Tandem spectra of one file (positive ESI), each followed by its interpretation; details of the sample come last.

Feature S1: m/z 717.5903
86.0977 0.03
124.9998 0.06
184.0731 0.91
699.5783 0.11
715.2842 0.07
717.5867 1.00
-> [M+H]+ of SM 35:1;O2, C40H81N2O6P (rule-based lipid annotation). Retention 372 s.
Annotated peaks: 124.9998 C2H6O4P+; 184.0731 C5H15NO4P+; 699.5783 C40H80N2O5P+ (loss of H2O); 717.5867 C40H82N2O6P+ precursor

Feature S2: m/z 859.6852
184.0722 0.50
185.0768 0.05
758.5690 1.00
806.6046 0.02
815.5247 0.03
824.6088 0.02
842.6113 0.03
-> No annotation. Retention 382 s.

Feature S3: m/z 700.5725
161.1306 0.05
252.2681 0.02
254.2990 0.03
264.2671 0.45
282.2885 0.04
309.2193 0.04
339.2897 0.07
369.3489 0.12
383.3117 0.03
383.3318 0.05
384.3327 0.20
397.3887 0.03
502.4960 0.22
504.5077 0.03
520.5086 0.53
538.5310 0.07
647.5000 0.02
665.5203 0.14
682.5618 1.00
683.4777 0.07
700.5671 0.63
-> Head-group and chain ions give hexosylceramide: HexCer 18:1;O2/16:0, C40H77NO8, [M+H]+. Double-bond positions are not determined. Retention 375 s.
Annotated peaks: 339.2897 C21H39O3+; 383.3318 C27H43O+; 502.4960 C34H64NO+; 520.5086 C34H66NO2+; 682.5618 C40H76NO7+ (loss of H2O); 700.5671 C40H78NO8+ precursor

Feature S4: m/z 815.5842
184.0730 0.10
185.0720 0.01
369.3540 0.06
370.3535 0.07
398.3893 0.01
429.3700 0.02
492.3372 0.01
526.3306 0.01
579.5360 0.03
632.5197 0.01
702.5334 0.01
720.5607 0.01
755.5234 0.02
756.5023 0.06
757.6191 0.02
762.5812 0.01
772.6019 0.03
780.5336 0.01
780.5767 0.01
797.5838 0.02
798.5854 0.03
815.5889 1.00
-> Unassigned. Retention 396 s.

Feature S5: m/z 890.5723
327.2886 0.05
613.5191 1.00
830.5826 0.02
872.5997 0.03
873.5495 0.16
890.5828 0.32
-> Lipid: PI 37:4 (C46H81O13P, [M+NH4]+). Only the total of carbons and double bonds is known. Retention 339 s.
Annotated peaks: 327.2886 C20H39O3+; 613.5191 C40H69O4+; 873.5495 C46H82O13P+ (loss of NH3); 890.5828 C46H85NO13P+ precursor

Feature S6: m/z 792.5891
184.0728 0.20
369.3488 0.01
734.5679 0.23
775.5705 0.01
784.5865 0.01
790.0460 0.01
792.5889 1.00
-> Lipid: PC O-38:6 (C46H82NO7P, [M+H]+). Retention 395 s.
Annotated peaks: 184.0728 C5H15NO4P+; 792.5889 C46H83NO7P+ precursor

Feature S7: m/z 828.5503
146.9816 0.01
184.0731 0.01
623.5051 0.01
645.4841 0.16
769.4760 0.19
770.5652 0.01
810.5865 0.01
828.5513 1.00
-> C46H80NNaO8P+; most likely C46H80NO8P as [M+Na]+. No structure assigned. Estimated probability 0.92. Retention 369 s.
Annotated peaks: 769.4760 C43H71NaO8P+ (loss of C3H9N); 828.5513 C46H80NNaO8P+ precursor

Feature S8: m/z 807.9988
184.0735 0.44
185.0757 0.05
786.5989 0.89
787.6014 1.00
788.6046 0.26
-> No confident match or formula. Retention 414 s.

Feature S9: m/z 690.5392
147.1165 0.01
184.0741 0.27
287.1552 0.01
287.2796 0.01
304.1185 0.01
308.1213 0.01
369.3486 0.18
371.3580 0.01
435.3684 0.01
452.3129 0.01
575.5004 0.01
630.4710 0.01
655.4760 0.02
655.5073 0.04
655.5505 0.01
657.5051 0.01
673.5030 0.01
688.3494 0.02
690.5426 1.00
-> [M+H]+ of PC O-30:1, C38H76NO7P (rule-based lipid annotation). Sum composition; the individual chains are not resolved. Retention 366 s.
Annotated peaks: 184.0741 C5H15NO4P+; 575.5004 C37H67O4+; 655.5073 C38H72O6P+ (loss of H2O + NH3); 690.5426 C38H77NO7P+ precursor

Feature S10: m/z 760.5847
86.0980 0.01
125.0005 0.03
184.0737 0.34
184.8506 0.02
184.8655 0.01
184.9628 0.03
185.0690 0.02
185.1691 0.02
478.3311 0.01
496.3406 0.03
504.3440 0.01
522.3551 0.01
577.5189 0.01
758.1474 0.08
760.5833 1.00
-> PC 34:1, C42H82NO8P, [M+H]+; phosphatidylcholine by its class-specific fragments. Retention 402 s.
Annotated peaks: 125.0005 C2H6O4P+; 184.0737 C5H15NO4P+; 496.3406 C24H51NO7P+; 760.5833 C42H83NO8P+ precursor

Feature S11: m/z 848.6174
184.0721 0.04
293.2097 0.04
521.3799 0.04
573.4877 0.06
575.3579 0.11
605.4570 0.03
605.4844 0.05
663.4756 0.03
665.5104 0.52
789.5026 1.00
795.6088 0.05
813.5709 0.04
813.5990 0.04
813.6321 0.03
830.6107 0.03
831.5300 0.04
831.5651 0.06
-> No annotation. Retention 343 s.

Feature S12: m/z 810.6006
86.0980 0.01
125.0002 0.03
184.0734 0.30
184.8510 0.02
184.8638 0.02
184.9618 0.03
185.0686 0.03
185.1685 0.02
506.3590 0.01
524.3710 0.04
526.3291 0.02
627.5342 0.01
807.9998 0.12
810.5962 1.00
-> [M+H]+ of PC 38:4, C46H84NO8P (rule-based lipid annotation). Retention 412 s.
Annotated peaks: 125.0002 C2H6O4P+; 184.0734 C5H15NO4P+; 524.3710 C26H55NO7P+; 526.3291 C28H49NO6P+; 810.5962 C46H85NO8P+ precursor

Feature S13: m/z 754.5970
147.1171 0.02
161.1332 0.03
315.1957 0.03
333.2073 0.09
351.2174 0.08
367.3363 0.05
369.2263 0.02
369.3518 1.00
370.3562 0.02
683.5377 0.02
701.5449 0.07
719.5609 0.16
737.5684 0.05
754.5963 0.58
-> C47H80NO6+; most likely C47H76O6 as [M+NH4]+. No structure assigned. Estimated probability 1.00. Retention 402 s.
Candidates for C47H76O6 [M+NH4]+, with the chance of each: CCCCCC(C=CC1C2CC(OO2)C1CC=CCCCC(=O)OC1CCC2(C)C(=CCC3C2CCC2(C)C(C(C)CCCC(C)C)CCC32)C1)OO: 9%; CCCCCC(O)C=CC1C(=O)CC(O)C1CC(=O)CCCCC(=O)OC1CCC2(C)C(=CCC3C2CCC2(C)C(C(C)CCCC(C)C)CCC32)C1 (in silico): 8%; CCCCCC=CCC(C=CC1C2CC(OO2)C1CCCC(=O)OC1CCC2(C)C(=CCC3C2CCC2(C)C(C(C)CCCC(C)C)CCC32)C1)OO: 6%; CCCCCC=CC=CC1CC(C(CC=CCCCC(=O)OC2CCC3(C)C(=CCC4C3CCC3(C)C(C(C)CCCC(C)C)CCC43)C2)OO)OO1: 4%; not listed: 73%
Annotated peaks: 333.2073 C20H29O4+; 351.2174 C20H31O5+; 367.3363 C27H43+; 369.3518 C27H45+; 719.5609 C47H75O5+ (loss of H2O + NH3); 737.5684 C47H77O6+ (loss of NH3); 754.5963 C47H80NO6+ precursor

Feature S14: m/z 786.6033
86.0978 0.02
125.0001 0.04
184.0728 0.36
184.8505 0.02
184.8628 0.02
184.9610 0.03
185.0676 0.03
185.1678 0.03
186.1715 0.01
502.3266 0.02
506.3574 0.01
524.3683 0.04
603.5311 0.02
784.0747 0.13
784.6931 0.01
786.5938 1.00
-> phosphatidylcholine; PC 36:2; C44H84NO8P; [M+H]+. Possibly an in-source product of S8. Retention 414 s.
Annotated peaks: 125.0001 C2H6O4P+; 184.0728 C5H15NO4P+; 502.3266 C26H49NO6P+; 524.3683 C26H55NO7P+; 786.5938 C44H85NO8P+ precursor

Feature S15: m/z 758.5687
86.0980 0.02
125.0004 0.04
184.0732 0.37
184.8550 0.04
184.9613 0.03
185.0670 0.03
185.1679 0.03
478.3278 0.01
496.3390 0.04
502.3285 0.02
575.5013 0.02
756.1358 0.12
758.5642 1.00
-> PC 34:2, C42H80NO8P, [M+H]+; phosphatidylcholine by its class-specific fragments. Sum composition; the individual chains are not resolved. Retention 375 s.
Annotated peaks: 125.0004 C2H6O4P+; 184.0732 C5H15NO4P+; 496.3390 C24H51NO7P+; 502.3285 C26H49NO6P+; 575.5013 C37H67O4+; 758.5642 C42H81NO8P+ precursor

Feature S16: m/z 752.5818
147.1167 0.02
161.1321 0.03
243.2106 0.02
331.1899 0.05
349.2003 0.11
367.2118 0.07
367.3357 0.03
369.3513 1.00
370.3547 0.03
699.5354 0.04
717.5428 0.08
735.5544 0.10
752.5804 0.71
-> C47H78NO6+; most likely C47H74O6 as [M+NH4]+. No structure assigned. Estimated probability 0.96. Retention 423 s.
Annotated peaks: 331.1899 C20H27O4+; 349.2003 C20H29O5+; 367.2118 C20H31O6+; 369.3513 C27H45+; 699.5354 C47H71O4+ (loss of 2 H2O + NH3); 717.5428 C47H73O5+ (loss of H2O + NH3); 735.5544 C47H75O6+ (loss of NH3); 752.5804 C47H78NO6+ precursor

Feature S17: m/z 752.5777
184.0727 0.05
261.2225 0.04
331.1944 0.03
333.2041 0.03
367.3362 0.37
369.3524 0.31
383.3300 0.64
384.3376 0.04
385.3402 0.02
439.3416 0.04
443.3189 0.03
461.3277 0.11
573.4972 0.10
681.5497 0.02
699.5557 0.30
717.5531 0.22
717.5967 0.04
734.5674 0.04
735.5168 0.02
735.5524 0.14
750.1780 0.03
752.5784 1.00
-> Unassigned. Retention 368 s.

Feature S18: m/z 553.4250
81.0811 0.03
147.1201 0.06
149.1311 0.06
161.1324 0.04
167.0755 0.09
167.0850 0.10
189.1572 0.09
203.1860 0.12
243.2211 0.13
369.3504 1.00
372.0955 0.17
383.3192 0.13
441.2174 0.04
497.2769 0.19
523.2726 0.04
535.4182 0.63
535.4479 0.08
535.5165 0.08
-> Unassigned. Retention 337 s.

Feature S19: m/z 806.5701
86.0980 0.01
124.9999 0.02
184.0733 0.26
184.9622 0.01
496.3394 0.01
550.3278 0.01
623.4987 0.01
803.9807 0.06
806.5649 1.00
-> Level 3: PC 38:6 | C46H80NO8P | [M+H]+. Retention 369 s.
Annotated peaks: 124.9999 C2H6O4P+; 184.0733 C5H15NO4P+; 806.5649 C46H81NO8P+ precursor

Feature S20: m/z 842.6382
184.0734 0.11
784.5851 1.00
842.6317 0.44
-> No confident match or formula. Retention 390 s.

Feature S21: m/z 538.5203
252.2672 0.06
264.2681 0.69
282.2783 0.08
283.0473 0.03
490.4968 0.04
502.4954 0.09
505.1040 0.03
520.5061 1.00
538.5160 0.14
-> [M+H]+ of Cer 18:1;O2/16:0, C34H67NO3 (rule-based lipid annotation). Double-bond positions are not determined. Retention 413 s.
Annotated peaks: 264.2681 C18H34N+; 282.2783 C18H36NO+; 520.5061 C34H66NO2+ (loss of H2O); 538.5160 C34H68NO3+ precursor

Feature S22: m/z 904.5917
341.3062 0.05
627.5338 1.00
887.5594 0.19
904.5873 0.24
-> C47H87NO13P+; most likely C47H83O13P as [M+NH4]+. No structure assigned. Estimated probability 0.99. Retention 357 s.
Annotated peaks: 341.3062 C21H41O3+; 627.5338 C41H71O4+; 904.5873 C47H87NO13P+ precursor

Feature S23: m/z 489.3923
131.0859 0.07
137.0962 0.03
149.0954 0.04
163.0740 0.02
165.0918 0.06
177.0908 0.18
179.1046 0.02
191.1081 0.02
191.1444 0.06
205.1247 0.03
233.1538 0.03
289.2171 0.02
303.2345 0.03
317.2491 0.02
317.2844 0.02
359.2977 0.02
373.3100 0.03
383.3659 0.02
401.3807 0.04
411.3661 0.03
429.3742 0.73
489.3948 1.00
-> Ion formula C31H53O4+; adduct and structure open. Estimated probability 0.98. Retention 344 s.
Annotated peaks: 131.0859 C10H11+; 137.0962 C9H13O+; 149.0954 C10H13O+; 165.0918 C10H13O2+; 177.0908 C11H13O2+; 191.1444 C13H19O+; 233.1538 C15H21O2+; 373.3100 C25H41O2+; 401.3807 C28H49O+ (loss of C3H4O3); 429.3742 C29H49O2+ (loss of C2H4O2); 489.3948 C31H53O4+ precursor

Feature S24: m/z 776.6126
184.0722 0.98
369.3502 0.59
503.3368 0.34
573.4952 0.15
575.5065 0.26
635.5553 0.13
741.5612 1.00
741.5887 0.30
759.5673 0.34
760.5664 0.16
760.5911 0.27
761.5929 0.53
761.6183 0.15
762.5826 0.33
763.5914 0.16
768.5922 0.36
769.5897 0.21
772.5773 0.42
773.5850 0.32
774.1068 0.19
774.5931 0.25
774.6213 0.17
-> Fragments are those of a phosphatidylcholine. Mass fits PC 35:0, C43H86NO8P, as [M+H]+. Only the total of carbons and double bonds is known. Retention 402 s.
Annotated peaks: 184.0722 C9H12O4+•; 369.3502 C27H45+; 635.5553 C40H76O3P+; 760.5911 C42H83NO8P+ (loss of CH4)

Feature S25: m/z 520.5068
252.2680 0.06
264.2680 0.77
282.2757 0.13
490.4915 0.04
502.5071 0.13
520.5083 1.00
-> Ion formula C34H66NO2+; adduct and structure open. Estimated probability 1.00. Retention 413 s.
Annotated peaks: 252.2680 C17H34N+; 264.2680 C18H34N+; 520.5083 C34H66NO2+ precursor

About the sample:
Species: Rattus norvegicus
Method: reversed phase LC-QTOF
Feeding state: Fed
Genotype: high capacity runner
Time: 52 weeks of diet
Treatment: ad libitum feeding
Material: plasma
Project: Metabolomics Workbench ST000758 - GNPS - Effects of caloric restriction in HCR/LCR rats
